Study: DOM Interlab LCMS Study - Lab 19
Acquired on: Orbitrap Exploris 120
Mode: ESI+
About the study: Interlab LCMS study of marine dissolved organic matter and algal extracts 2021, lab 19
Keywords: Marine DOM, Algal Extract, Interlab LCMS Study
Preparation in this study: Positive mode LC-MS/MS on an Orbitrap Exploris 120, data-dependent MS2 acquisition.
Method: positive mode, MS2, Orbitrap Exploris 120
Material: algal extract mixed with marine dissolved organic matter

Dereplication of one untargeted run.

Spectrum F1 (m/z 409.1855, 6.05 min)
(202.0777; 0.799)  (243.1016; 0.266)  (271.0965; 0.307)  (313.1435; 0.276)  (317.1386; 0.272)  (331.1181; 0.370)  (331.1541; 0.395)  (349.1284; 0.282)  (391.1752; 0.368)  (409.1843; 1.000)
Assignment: Ion C21H29O8+, likely [M+H]+ of C21H28O8; structure open.
Peak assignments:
m/z 243.1016 C15H15O3+
m/z 313.1435 C19H21O4+ loss of C2H8O4
m/z 317.1386 C18H21O5+ loss of C3H8O3
m/z 331.1181 C18H19O6+ loss of C3H10O2
m/z 331.1541 C19H23O5+ loss of C2H6O3
m/z 349.1284 C18H21O7+ loss of C3H8O
m/z 391.1752 C21H27O7+ loss of H2O
m/z 409.1843 C21H29O8+ (precursor)

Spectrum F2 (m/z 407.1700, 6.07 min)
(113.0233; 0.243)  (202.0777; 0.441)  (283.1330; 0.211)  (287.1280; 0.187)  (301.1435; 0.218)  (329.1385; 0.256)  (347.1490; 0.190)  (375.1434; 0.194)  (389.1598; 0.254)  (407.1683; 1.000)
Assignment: Ion C21H27O8+, likely [M+H]+ of C21H26O8; structure open.
Peak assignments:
m/z 113.0233 C5H5O3+
m/z 283.1330 C18H19O3+
m/z 287.1280 C17H19O4+
m/z 301.1435 C18H21O4+
m/z 329.1385 C19H21O5+ loss of C2H6O3
m/z 347.1490 C19H23O6+ loss of C2H4O2
m/z 375.1434 C20H23O7+ loss of CH4O
m/z 389.1598 C21H25O7+ loss of H2O
m/z 407.1683 C21H27O8+ (precursor)

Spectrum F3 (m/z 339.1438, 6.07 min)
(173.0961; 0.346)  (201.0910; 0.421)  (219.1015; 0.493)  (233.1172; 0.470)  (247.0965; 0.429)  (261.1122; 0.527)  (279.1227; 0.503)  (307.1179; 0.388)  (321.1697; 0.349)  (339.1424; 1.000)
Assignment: Ion C17H23O7+, likely [M+H]+ of C17H22O7; structure open.
Peak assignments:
m/z 173.0961 C12H13O+
m/z 201.0910 C13H13O2+
m/z 219.1015 C13H15O3+
m/z 233.1172 C14H17O3+
m/z 247.0965 C14H15O4+ loss of C3H8O3
m/z 261.1122 C15H17O4+ loss of C2H6O3
m/z 279.1227 C15H19O5+ loss of C2H4O2
m/z 307.1179 C16H19O6+ loss of CH4O
m/z 339.1424 C17H23O7+ (precursor)

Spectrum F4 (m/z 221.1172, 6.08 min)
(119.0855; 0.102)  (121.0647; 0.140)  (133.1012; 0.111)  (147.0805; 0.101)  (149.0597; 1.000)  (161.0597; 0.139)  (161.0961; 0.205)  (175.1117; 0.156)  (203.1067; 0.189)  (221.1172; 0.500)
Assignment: Composition C13H17O3+; not identified further.
Peak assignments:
m/z 119.0855 C9H11+
m/z 121.0647 C8H9O+
m/z 133.1012 C10H13+ loss of C3H4O3
m/z 147.0805 C10H11O+ loss of C3H6O2
m/z 149.0597 C9H9O2+ loss of C4H8O
m/z 161.0597 C10H9O2+ loss of C3H8O
m/z 161.0961 C11H13O+ loss of C2H4O2
m/z 175.1117 C12H15O+ loss of CH2O2
m/z 203.1067 C13H15O2+ loss of H2O
m/z 221.1172 C13H17O3+ (precursor)

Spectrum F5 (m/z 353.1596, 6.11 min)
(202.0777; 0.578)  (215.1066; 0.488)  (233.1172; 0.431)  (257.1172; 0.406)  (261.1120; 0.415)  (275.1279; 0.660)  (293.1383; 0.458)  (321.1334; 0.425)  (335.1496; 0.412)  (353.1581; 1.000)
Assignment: Ion C18H25O7+, likely [M+H]+ of C18H24O7; structure open.
Peak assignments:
m/z 215.1066 C14H15O2+
m/z 233.1172 C14H17O3+
m/z 257.1172 C16H17O3+ loss of C2H8O4
m/z 261.1120 C15H17O4+ loss of C3H8O3
m/z 275.1279 C16H19O4+ loss of C2H6O3
m/z 293.1383 C16H21O5+ loss of C2H4O2
m/z 321.1334 C17H21O6+ loss of CH4O
m/z 335.1496 C18H23O6+ loss of H2O
m/z 353.1581 C18H25O7+ (precursor)

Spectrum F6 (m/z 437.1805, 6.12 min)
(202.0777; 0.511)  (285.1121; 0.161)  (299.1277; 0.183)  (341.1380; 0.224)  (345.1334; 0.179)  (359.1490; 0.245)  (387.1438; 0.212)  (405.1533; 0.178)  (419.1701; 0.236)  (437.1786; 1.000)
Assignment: Composition C22H29O9+; not identified further.
Peak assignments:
m/z 285.1121 C17H17O4+
m/z 299.1277 C18H19O4+
m/z 341.1380 C20H21O5+ loss of C2H8O4
m/z 345.1334 C19H21O6+ loss of C3H8O3
m/z 359.1490 C20H23O6+ loss of C2H6O3
m/z 387.1438 C21H23O7+ loss of CH6O2
m/z 405.1533 C21H25O8+ loss of CH4O
m/z 419.1701 C22H27O8+ loss of H2O
m/z 437.1786 C22H29O9+ (precursor)

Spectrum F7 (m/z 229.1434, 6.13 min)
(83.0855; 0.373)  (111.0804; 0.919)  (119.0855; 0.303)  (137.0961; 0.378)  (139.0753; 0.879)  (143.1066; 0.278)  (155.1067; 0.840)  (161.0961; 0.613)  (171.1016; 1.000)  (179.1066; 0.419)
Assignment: Ion C12H21O4+, likely [M+H]+ of C12H20O4; structure open.
Peak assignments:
m/z 83.0855 C6H11+
m/z 111.0804 C7H11O+
m/z 119.0855 C9H11+
m/z 137.0961 C9H13O+ loss of C3H8O3
m/z 139.0753 C8H11O2+ loss of C4H10O2
m/z 143.1066 C8H15O2+ loss of C4H6O2
m/z 155.1067 C9H15O2+ loss of C3H6O2
m/z 161.0961 C11H13O+ loss of CH8O3
m/z 171.1016 C9H15O3+ loss of C3H6O
m/z 179.1066 C11H15O2+ loss of CH6O2

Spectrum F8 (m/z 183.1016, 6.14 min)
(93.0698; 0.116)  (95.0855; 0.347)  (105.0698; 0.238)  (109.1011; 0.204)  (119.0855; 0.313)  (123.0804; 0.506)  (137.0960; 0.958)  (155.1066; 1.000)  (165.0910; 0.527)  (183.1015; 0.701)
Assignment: Composition C10H15O3+; not identified further.
Peak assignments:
m/z 93.0698 C7H9+ loss of C3H6O3
m/z 95.0855 C7H11+ loss of C3H4O3
m/z 105.0698 C8H9+ loss of C2H6O3
m/z 109.1011 C8H13+ loss of C2H2O3
m/z 119.0855 C9H11+ loss of CH2O2 + H2O
m/z 137.0960 C9H13O+ loss of CH2O2
m/z 155.1066 C9H15O2+ loss of CO
m/z 165.0910 C10H13O2+ loss of H2O
m/z 183.1015 C10H15O3+ (precursor)

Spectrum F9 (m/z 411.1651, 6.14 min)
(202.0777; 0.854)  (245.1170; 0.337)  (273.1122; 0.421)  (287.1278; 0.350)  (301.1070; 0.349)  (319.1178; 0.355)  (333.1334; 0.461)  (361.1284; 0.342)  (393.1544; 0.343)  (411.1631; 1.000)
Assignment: Ion C20H27O9+, likely [M+H]+ of C20H26O9; structure open.
Peak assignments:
m/z 245.1170 C15H17O3+
m/z 273.1122 C16H17O4+
m/z 287.1278 C17H19O4+
m/z 301.1070 C17H17O5+
m/z 319.1178 C17H19O6+ loss of C3H8O3
m/z 333.1334 C18H21O6+ loss of C2H6O3
m/z 361.1284 C19H21O7+ loss of CH6O2
m/z 393.1544 C20H25O8+ loss of H2O
m/z 411.1631 C20H27O9+ (precursor)

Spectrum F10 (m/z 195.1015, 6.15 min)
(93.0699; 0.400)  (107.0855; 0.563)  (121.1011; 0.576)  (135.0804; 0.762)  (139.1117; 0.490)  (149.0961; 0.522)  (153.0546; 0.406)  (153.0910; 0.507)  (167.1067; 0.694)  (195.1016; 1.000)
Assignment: Composition C11H15O3+; not identified further.
Peak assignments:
m/z 93.0699 C7H9+
m/z 107.0855 C8H11+ loss of C3H4O3
m/z 135.0804 C9H11O+ loss of C2H4O2
m/z 139.1117 C9H15O+ loss of C2O2
m/z 149.0961 C10H13O+ loss of CH2O2
m/z 153.0546 C8H9O3+ loss of C3H6
m/z 153.0910 C9H13O2+ loss of C2H2O
m/z 167.1067 C10H15O2+ loss of CO
m/z 195.1016 C11H15O3+ (precursor)

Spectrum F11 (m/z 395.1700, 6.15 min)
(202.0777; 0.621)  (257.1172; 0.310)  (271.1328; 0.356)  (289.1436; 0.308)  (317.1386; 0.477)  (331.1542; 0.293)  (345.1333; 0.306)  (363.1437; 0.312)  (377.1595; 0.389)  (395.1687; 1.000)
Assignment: Ion C20H27O8+, likely [M+H]+ of C20H26O8; structure open.
Peak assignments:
m/z 257.1172 C16H17O3+
m/z 271.1328 C17H19O3+
m/z 289.1436 C17H21O4+
m/z 317.1386 C18H21O5+ loss of C2H6O3
m/z 331.1542 C19H23O5+ loss of CH2O2 + H2O
m/z 345.1333 C19H21O6+ loss of CH6O2
m/z 363.1437 C19H23O7+ loss of CH4O
m/z 377.1595 C20H25O7+ loss of H2O
m/z 395.1687 C20H27O8+ (precursor)

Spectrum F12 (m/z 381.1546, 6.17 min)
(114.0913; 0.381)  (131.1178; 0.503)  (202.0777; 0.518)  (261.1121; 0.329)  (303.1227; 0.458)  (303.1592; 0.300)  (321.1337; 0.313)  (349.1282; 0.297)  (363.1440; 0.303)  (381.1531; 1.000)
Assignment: Ion C19H25O8+, likely [M+H]+ of C19H24O8; structure open.
Peak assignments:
m/z 261.1121 C15H17O4+
m/z 303.1227 C17H19O5+ loss of C2H6O3
m/z 303.1592 C18H23O4+ loss of CH2O4
m/z 321.1337 C17H21O6+ loss of C2H4O2
m/z 349.1282 C18H21O7+ loss of CH4O
m/z 363.1440 C19H23O7+ loss of H2O
m/z 381.1531 C19H25O8+ (precursor)

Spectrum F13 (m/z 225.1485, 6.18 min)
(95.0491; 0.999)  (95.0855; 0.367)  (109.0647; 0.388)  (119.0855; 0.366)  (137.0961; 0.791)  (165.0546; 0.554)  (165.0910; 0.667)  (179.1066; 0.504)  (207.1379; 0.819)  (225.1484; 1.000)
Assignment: Ion C13H21O3+, likely [M+H]+ of C13H20O3; structure open.
Peak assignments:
m/z 95.0491 C6H7O+
m/z 95.0855 C7H11+
m/z 109.0647 C7H9O+
m/z 119.0855 C9H11+
m/z 137.0961 C9H13O+ loss of C4H8O2
m/z 165.0910 C10H13O2+ loss of C3H8O
m/z 179.1066 C11H15O2+ loss of C2H6O
m/z 207.1379 C13H19O2+ loss of H2O
m/z 225.1484 C13H21O3+ (precursor)

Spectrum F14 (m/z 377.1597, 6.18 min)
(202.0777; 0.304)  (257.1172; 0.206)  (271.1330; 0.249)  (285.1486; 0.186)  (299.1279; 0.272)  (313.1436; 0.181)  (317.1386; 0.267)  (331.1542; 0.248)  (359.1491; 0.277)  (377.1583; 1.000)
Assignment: Composition C20H25O7+; not identified further.
Peak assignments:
m/z 257.1172 C16H17O3+
m/z 271.1330 C17H19O3+
m/z 285.1486 C18H21O3+ loss of C2H4O4
m/z 299.1279 C18H19O4+ loss of C2H6O3
m/z 313.1436 C19H21O4+ loss of CH2O2 + H2O
m/z 317.1386 C18H21O5+ loss of C2H4O2
m/z 331.1542 C19H23O5+ loss of CH2O2
m/z 359.1491 C20H23O6+ loss of H2O
m/z 377.1583 C20H25O7+ (precursor)

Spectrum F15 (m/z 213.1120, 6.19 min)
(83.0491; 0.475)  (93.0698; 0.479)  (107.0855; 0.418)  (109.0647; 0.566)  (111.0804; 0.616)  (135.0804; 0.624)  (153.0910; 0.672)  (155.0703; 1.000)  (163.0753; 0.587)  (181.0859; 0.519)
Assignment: Composition C11H17O4+; not identified further.
Peak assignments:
m/z 83.0491 C5H7O+
m/z 93.0698 C7H9+
m/z 107.0855 C8H11+
m/z 109.0647 C7H9O+
m/z 111.0804 C7H11O+
m/z 135.0804 C9H11O+ loss of C2H6O3
m/z 153.0910 C9H13O2+ loss of C2H4O2
m/z 155.0703 C8H11O3+ loss of C3H6O
m/z 163.0753 C10H11O2+ loss of CH6O2
m/z 181.0859 C10H13O3+ loss of CH4O

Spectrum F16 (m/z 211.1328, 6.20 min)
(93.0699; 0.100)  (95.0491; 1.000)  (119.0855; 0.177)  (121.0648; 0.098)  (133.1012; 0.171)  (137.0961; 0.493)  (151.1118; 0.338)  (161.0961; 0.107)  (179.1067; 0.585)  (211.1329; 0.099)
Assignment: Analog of Methyl jasmonate (CCC=CCC1C(=O)CCC1CC(=O)OC); mass difference -14.0157, -CH2. So [M+H]+ of C12H18O3. Reads as one CH2 fewer (demethylated form or lower homolog). Treat the relationship as a lead only.
Peak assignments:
m/z 93.0699 C7H9+
m/z 95.0491 C6H7O+
m/z 119.0855 C9H11+ loss of C3H8O3
m/z 133.1012 C10H13+ loss of C2H6O3
m/z 137.0961 C9H13O+ loss of C3H6O2
m/z 151.1118 C10H15O+ loss of C2H4O2
m/z 161.0961 C11H13O+ loss of CH6O2
m/z 179.1067 C11H15O2+ loss of CH4O
m/z 211.1329 C12H19O3+ (precursor)

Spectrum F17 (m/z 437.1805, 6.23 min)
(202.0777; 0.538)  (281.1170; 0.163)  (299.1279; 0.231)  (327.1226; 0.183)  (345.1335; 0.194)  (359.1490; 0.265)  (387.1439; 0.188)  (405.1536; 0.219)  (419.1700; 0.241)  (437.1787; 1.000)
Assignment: Ion C22H29O9+, likely [M+H]+ of C22H28O9; structure open.
Peak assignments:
m/z 299.1279 C18H19O4+
m/z 327.1226 C19H19O5+
m/z 345.1335 C19H21O6+ loss of C3H8O3
m/z 359.1490 C20H23O6+ loss of C2H6O3
m/z 387.1439 C21H23O7+ loss of CH6O2
m/z 405.1536 C21H25O8+ loss of CH4O
m/z 419.1700 C22H27O8+ loss of H2O
m/z 437.1787 C22H29O9+ (precursor)

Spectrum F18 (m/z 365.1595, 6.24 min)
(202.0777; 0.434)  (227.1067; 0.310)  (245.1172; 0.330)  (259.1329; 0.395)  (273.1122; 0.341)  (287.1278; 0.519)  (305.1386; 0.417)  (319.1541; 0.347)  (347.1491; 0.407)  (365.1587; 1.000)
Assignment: Composition C19H25O7+; not identified further.
Peak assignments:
m/z 227.1067 C15H15O2+
m/z 245.1172 C15H17O3+
m/z 259.1329 C16H19O3+
m/z 273.1122 C16H17O4+ loss of C3H8O3
m/z 287.1278 C17H19O4+ loss of C2H6O3
m/z 305.1386 C17H21O5+ loss of C2H4O2
m/z 319.1541 C18H23O5+ loss of CH2O2
m/z 347.1491 C19H23O6+ loss of H2O
m/z 365.1587 C19H25O7+ (precursor)

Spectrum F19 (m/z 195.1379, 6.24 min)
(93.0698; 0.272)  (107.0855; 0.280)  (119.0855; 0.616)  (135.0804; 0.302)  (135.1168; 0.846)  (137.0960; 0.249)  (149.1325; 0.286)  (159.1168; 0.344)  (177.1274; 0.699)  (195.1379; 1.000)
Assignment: Composition C12H19O2+; not identified further.
Peak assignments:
m/z 93.0698 C7H9+
m/z 107.0855 C8H11+ loss of C4H8O2
m/z 119.0855 C9H11+ loss of C3H8O2
m/z 135.0804 C9H11O+ loss of C3H8O
m/z 135.1168 C10H15+ loss of C2H4O2
m/z 137.0960 C9H13O+ loss of C3H6O
m/z 149.1325 C11H17+ loss of CH2O2
m/z 159.1168 C12H15+ loss of 2 H2O
m/z 177.1274 C12H17O+ loss of H2O
m/z 195.1379 C12H19O2+ (precursor)

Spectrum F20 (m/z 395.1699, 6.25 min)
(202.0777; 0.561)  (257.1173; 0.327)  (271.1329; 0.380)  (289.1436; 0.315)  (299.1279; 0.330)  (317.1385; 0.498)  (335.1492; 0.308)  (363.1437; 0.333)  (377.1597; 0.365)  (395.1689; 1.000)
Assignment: Ion C20H27O8+, likely [M+H]+ of C20H26O8; structure open.
Peak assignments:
m/z 257.1173 C16H17O3+
m/z 271.1329 C17H19O3+
m/z 289.1436 C17H21O4+
m/z 299.1279 C18H19O4+ loss of C2H8O4
m/z 317.1385 C18H21O5+ loss of C2H6O3
m/z 335.1492 C18H23O6+ loss of C2H4O2
m/z 363.1437 C19H23O7+ loss of CH4O
m/z 377.1597 C20H25O7+ loss of H2O
m/z 395.1689 C20H27O8+ (precursor)

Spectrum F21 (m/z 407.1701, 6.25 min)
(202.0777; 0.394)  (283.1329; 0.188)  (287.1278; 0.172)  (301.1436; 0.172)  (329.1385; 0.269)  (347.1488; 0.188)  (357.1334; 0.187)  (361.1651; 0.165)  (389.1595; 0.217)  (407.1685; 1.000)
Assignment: Composition C21H27O8+; not identified further.
Peak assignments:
m/z 283.1329 C18H19O3+
m/z 287.1278 C17H19O4+
m/z 301.1436 C18H21O4+
m/z 329.1385 C19H21O5+ loss of C2H6O3
m/z 347.1488 C19H23O6+ loss of C2H4O2
m/z 357.1334 C20H21O6+ loss of CH6O2
m/z 361.1651 C20H25O6+ loss of CH2O2
m/z 389.1595 C21H25O7+ loss of H2O
m/z 407.1685 C21H27O8+ (precursor)

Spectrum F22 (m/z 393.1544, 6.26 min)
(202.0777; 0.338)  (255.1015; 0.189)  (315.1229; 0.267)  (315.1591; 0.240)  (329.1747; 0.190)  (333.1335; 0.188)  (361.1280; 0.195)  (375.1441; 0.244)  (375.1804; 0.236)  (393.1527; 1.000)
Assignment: Composition C20H25O8+; not identified further.
Peak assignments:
m/z 255.1015 C16H15O3+
m/z 315.1229 C18H19O5+ loss of C2H6O3
m/z 315.1591 C19H23O4+ loss of CH2O4
m/z 333.1335 C18H21O6+ loss of C2H4O2
m/z 361.1280 C19H21O7+ loss of CH4O
m/z 375.1441 C20H23O7+ loss of H2O
m/z 393.1527 C20H25O8+ (precursor)

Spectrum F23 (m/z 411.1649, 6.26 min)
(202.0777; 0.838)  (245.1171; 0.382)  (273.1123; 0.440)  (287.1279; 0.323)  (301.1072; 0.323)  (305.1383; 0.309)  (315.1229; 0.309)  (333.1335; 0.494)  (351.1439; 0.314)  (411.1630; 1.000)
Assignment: Ion C20H27O9+, likely [M+H]+ of C20H26O9; structure open.
Peak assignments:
m/z 245.1171 C15H17O3+
m/z 273.1123 C16H17O4+
m/z 287.1279 C17H19O4+
m/z 301.1072 C17H17O5+
m/z 305.1383 C17H21O5+
m/z 315.1229 C18H19O5+ loss of C2H8O4
m/z 333.1335 C18H21O6+ loss of C2H6O3
m/z 351.1439 C18H23O7+ loss of C2H4O2
m/z 411.1630 C20H27O9+ (precursor)

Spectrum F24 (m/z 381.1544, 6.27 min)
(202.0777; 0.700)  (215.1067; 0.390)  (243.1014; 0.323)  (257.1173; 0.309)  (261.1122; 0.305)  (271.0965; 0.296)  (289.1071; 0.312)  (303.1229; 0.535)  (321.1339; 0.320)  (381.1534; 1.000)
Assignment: Ion C19H25O8+, likely [M+H]+ of C19H24O8; structure open.
Peak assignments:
m/z 215.1067 C14H15O2+
m/z 243.1014 C15H15O3+
m/z 257.1173 C16H17O3+
m/z 261.1122 C15H17O4+
m/z 271.0965 C16H15O4+
m/z 289.1071 C16H17O5+ loss of C3H8O3
m/z 303.1229 C17H19O5+ loss of C2H6O3
m/z 321.1339 C17H21O6+ loss of C2H4O2
m/z 381.1534 C19H25O8+ (precursor)

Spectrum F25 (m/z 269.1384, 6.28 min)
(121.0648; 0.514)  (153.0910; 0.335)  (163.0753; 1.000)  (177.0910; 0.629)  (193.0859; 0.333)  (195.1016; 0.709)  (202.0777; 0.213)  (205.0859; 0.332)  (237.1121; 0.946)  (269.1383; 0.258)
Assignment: Composition C14H21O5+; not identified further.
Peak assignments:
m/z 121.0648 C8H9O+
m/z 153.0910 C9H13O2+
m/z 163.0753 C10H11O2+
m/z 177.0910 C11H13O2+ loss of C3H8O3
m/z 193.0859 C11H13O3+ loss of C3H8O2
m/z 195.1016 C11H15O3+ loss of C3H6O2
m/z 205.0859 C12H13O3+ loss of C2H8O2
m/z 237.1121 C13H17O4+ loss of CH4O
m/z 269.1383 C14H21O5+ (precursor)

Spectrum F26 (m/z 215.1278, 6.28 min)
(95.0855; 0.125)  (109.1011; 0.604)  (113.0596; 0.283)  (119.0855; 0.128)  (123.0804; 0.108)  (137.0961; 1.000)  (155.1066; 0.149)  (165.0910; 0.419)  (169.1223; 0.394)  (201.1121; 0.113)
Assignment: Ion C11H19O4+, likely [M+H]+ of C11H18O4; structure open.
Peak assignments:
m/z 95.0855 C7H11+
m/z 109.1011 C8H13+
m/z 113.0596 C6H9O2+
m/z 119.0855 C9H11+ loss of C2H8O4
m/z 137.0961 C9H13O+ loss of C2H6O3
m/z 155.1066 C9H15O2+ loss of C2H4O2
m/z 165.0910 C10H13O2+ loss of CH6O2
m/z 169.1223 C10H17O2+ loss of CH2O2
m/z 201.1121 C10H17O4+ loss of CH2

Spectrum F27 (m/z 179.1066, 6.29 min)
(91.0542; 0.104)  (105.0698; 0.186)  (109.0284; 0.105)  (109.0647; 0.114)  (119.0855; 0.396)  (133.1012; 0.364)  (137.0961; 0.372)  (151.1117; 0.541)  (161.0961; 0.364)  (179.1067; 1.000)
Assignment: Composition C11H15O2+; not identified further.
Peak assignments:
m/z 91.0542 C7H7+ loss of C4H8O2
m/z 105.0698 C8H9+ loss of C3H6O2
m/z 109.0284 C6H5O2+ loss of C5H10
m/z 109.0647 C7H9O+ loss of C4H6O
m/z 119.0855 C9H11+ loss of C2H4O2
m/z 133.1012 C10H13+ loss of CH2O2
m/z 137.0961 C9H13O+ loss of C2H2O
m/z 151.1117 C10H15O+ loss of CO
m/z 161.0961 C11H13O+ loss of H2O
m/z 179.1067 C11H15O2+ (precursor)

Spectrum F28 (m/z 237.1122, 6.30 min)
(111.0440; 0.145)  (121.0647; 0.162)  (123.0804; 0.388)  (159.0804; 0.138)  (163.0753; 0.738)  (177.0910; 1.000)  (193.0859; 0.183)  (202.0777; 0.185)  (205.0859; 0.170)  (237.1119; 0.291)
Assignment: Composition C13H17O4+; not identified further.
Peak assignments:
m/z 111.0440 C6H7O2+
m/z 121.0647 C8H9O+
m/z 159.0804 C11H11O+ loss of C2H6O3
m/z 163.0753 C10H11O2+ loss of C3H6O2
m/z 177.0910 C11H13O2+ loss of C2H4O2
m/z 193.0859 C11H13O3+ loss of C2H4O
m/z 205.0859 C12H13O3+ loss of CH4O
m/z 237.1119 C13H17O4+ (precursor)

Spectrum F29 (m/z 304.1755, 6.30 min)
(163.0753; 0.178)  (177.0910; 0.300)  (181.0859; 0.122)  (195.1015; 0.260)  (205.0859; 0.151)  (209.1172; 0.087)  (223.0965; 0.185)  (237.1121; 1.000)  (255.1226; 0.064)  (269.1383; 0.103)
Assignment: Ion C14H26NO6+, likely [M+NH4]+ of C14H22O6; structure open.
Peak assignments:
m/z 163.0753 C10H11O2+
m/z 177.0910 C11H13O2+
m/z 195.1015 C11H15O3+
m/z 205.0859 C12H13O3+ loss of C2H13NO3
m/z 209.1172 C12H17O3+ loss of C2H9NO3
m/z 223.0965 C12H15O4+ loss of C2H11NO2
m/z 237.1121 C13H17O4+ loss of CH9NO2
m/z 255.1226 C13H19O5+ loss of CH7NO
m/z 269.1383 C14H21O5+ loss of H2O + NH3

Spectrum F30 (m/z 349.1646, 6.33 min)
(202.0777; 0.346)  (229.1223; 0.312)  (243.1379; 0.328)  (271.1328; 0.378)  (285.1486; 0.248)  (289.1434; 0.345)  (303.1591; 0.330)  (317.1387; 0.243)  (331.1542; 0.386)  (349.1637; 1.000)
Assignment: Composition C19H25O6+; not identified further.
Peak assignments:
m/z 229.1223 C15H17O2+
m/z 243.1379 C16H19O2+
m/z 271.1328 C17H19O3+ loss of C2H6O3
m/z 285.1486 C18H21O3+ loss of CH2O2 + H2O
m/z 289.1434 C17H21O4+ loss of C2H4O2
m/z 303.1591 C18H23O4+ loss of CH2O2
m/z 317.1387 C18H21O5+ loss of CH4O
m/z 331.1542 C19H23O5+ loss of H2O
m/z 349.1637 C19H25O6+ (precursor)

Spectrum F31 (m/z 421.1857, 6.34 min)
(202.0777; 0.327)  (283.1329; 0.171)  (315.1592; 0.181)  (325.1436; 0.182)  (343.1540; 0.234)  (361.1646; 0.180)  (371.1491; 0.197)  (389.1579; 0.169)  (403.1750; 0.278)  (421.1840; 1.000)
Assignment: Composition C22H29O8+; not identified further.
Peak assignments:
m/z 283.1329 C18H19O3+
m/z 315.1592 C19H23O4+
m/z 325.1436 C20H21O4+ loss of C2H8O4
m/z 343.1540 C20H23O5+ loss of C2H6O3
m/z 361.1646 C20H25O6+ loss of C2H4O2
m/z 371.1491 C21H23O6+ loss of CH6O2
m/z 403.1750 C22H27O7+ loss of H2O
m/z 421.1840 C22H29O8+ (precursor)

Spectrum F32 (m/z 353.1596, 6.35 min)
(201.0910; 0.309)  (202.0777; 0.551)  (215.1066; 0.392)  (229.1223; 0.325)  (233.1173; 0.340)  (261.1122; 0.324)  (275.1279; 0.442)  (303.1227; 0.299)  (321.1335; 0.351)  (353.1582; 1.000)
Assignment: Ion C18H25O7+, likely [M+H]+ of C18H24O7; structure open.
Peak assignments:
m/z 201.0910 C13H13O2+
m/z 215.1066 C14H15O2+
m/z 229.1223 C15H17O2+
m/z 233.1173 C14H17O3+
m/z 261.1122 C15H17O4+ loss of C3H8O3
m/z 275.1279 C16H19O4+ loss of C2H6O3
m/z 303.1227 C17H19O5+ loss of CH6O2
m/z 321.1335 C17H21O6+ loss of CH4O
m/z 353.1582 C18H25O7+ (precursor)

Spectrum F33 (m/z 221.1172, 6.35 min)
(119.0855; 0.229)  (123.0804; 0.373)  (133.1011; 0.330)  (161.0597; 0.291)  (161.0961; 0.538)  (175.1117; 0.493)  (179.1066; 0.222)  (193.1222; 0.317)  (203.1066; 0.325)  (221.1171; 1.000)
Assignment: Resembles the [M+H]+ spectrum of Eremofortin B (CC(C)=C1CC2(C)C(=CC1=O)C1OC1C(O)C2C, m/z 249.1485); the precursor differs by -C2H4. Likely C13H16O3, observed as [M+H]+. The scaffold is a hypothesis.
Peak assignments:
m/z 119.0855 C9H11+
m/z 133.1011 C10H13+ loss of C3H4O3
m/z 161.0597 C10H9O2+ loss of C3H8O
m/z 161.0961 C11H13O+ loss of C2H4O2
m/z 175.1117 C12H15O+ loss of CH2O2
m/z 179.1066 C11H15O2+ loss of C2H2O
m/z 193.1222 C12H17O2+ loss of CO
m/z 203.1066 C13H15O2+ loss of H2O
m/z 221.1171 C13H17O3+ (precursor)

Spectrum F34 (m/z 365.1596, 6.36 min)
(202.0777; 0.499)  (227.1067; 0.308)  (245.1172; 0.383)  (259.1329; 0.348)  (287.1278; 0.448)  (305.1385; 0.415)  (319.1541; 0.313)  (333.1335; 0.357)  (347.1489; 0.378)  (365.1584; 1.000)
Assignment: Composition C19H25O7+; not identified further.
Peak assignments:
m/z 227.1067 C15H15O2+
m/z 245.1172 C15H17O3+
m/z 259.1329 C16H19O3+
m/z 287.1278 C17H19O4+ loss of C2H6O3
m/z 305.1385 C17H21O5+ loss of C2H4O2
m/z 319.1541 C18H23O5+ loss of CH2O2
m/z 333.1335 C18H21O6+ loss of CH4O
m/z 347.1489 C19H23O6+ loss of H2O
m/z 365.1584 C19H25O7+ (precursor)

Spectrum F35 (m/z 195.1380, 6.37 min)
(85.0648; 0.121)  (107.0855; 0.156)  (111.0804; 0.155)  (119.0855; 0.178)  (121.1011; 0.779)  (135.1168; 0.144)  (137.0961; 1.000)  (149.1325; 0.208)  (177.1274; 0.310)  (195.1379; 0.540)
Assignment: Composition C12H19O2+; not identified further.
Peak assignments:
m/z 85.0648 C5H9O+
m/z 107.0855 C8H11+ loss of C4H8O2
m/z 111.0804 C7H11O+ loss of C5H8O
m/z 119.0855 C9H11+ loss of C3H8O2
m/z 135.1168 C10H15+ loss of C2H4O2
m/z 137.0961 C9H13O+ loss of C3H6O
m/z 149.1325 C11H17+ loss of CH2O2
m/z 177.1274 C12H17O+ loss of H2O
m/z 195.1379 C12H19O2+ (precursor)

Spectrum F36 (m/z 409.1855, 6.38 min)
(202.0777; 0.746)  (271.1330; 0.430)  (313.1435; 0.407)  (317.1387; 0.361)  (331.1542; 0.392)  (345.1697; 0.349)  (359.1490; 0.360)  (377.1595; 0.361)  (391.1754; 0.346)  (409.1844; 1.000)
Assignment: Ion C21H29O8+, likely [M+H]+ of C21H28O8; structure open.
Peak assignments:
m/z 271.1330 C17H19O3+
m/z 313.1435 C19H21O4+ loss of C2H8O4
m/z 317.1387 C18H21O5+ loss of C3H8O3
m/z 331.1542 C19H23O5+ loss of C2H6O3
m/z 345.1697 C20H25O5+ loss of CH2O2 + H2O
m/z 359.1490 C20H23O6+ loss of CH6O2
m/z 377.1595 C20H25O7+ loss of CH4O
m/z 391.1754 C21H27O7+ loss of H2O
m/z 409.1844 C21H29O8+ (precursor)

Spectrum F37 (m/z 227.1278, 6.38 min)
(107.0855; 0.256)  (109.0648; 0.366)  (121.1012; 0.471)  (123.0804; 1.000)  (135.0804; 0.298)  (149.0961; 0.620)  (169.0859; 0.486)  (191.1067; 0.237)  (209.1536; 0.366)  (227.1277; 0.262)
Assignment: Ion C12H19O4+, likely [M+H]+ of C12H18O4; structure open.
Peak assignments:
m/z 107.0855 C8H11+
m/z 109.0648 C7H9O+
m/z 135.0804 C9H11O+ loss of C3H8O3
m/z 149.0961 C10H13O+ loss of C2H6O3
m/z 169.0859 C9H13O3+ loss of C3H6O
m/z 191.1067 C12H15O2+ loss of 2 H2O
m/z 227.1277 C12H19O4+ (precursor)

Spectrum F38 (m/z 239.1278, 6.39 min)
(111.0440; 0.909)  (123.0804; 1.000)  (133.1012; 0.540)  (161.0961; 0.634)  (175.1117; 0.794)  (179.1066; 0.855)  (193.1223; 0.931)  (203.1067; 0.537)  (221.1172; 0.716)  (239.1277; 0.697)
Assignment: Ion C13H19O4+, likely [M+H]+ of C13H18O4; structure open.
Peak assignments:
m/z 111.0440 C6H7O2+
m/z 133.1012 C10H13+
m/z 161.0961 C11H13O+ loss of C2H6O3
m/z 175.1117 C12H15O+ loss of CH2O2 + H2O
m/z 179.1066 C11H15O2+ loss of C2H4O2
m/z 193.1223 C12H17O2+ loss of CH2O2
m/z 203.1067 C13H15O2+ loss of 2 H2O
m/z 221.1172 C13H17O3+ loss of H2O
m/z 239.1277 C13H19O4+ (precursor)
